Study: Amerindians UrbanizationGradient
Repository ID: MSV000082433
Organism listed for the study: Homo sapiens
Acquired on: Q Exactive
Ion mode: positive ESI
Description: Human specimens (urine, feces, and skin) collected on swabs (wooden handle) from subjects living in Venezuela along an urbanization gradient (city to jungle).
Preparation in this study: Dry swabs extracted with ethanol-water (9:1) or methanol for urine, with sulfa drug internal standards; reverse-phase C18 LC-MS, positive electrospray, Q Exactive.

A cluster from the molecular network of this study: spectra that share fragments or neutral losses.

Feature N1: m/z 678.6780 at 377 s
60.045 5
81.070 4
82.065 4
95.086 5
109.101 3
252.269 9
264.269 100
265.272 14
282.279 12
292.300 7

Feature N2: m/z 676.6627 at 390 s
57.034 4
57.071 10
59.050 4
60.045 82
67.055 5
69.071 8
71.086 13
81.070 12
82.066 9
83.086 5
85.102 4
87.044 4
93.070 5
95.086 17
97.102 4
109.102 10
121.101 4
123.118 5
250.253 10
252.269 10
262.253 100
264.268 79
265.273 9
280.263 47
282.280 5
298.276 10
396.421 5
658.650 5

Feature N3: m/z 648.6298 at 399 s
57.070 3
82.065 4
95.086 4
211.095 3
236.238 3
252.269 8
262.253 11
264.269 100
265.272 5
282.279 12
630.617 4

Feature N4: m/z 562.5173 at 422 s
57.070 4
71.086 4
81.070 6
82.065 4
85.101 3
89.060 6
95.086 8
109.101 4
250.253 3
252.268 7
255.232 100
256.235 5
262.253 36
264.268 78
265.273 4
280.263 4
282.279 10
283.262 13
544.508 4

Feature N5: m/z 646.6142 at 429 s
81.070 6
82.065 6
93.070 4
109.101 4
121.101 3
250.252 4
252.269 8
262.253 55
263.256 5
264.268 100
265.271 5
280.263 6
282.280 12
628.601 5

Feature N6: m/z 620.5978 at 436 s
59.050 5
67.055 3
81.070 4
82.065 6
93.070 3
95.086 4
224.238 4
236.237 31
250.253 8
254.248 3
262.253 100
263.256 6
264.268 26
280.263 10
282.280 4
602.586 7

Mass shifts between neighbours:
N3 vs N5: delta m/z 2.016, +H2
N5 vs N6: delta m/z 26.016, +C2H2
N2 vs N5: delta m/z 30.049, +C2H6
N5 vs N4: delta m/z 84.097, +C6H12
N1 vs N3: delta m/z 30.048, +C2H6

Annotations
N5: Main product ions: 282.280 C18H36NO+, 264.268 C18H34N+, 262.253 C18H32N+. ceramide; Cer 42:3;O2; C42H79NO3; [M+H]+. Only the total of carbons and double bonds is known.
N3: Lipid: Cer 18:1;O2/24:1 (C42H81NO3, [M+H]+). Double-bond positions are not determined.
N6: Likely formula C40H77NO3 ([M+H]+, ion C40H78NO3+).
N2: Fragments: 280.263 C18H34NO+, 264.268 C18H34N+, 262.253 C18H32N+, 95.086 C7H11+, 71.086 C5H11+, 60.045 C2H6NO+. Level 3: Cer 44:2;O2 | C44H85NO3 | [M+H]+.
N4: Fragments are those of a ceramide. Mass fits Cer 36:3;O2, C36H67NO3, as [M+H]+.
N1: Cer 18:1;O2/26:0, C44H87NO3, [M+H]+; ceramide by its class-specific fragments.
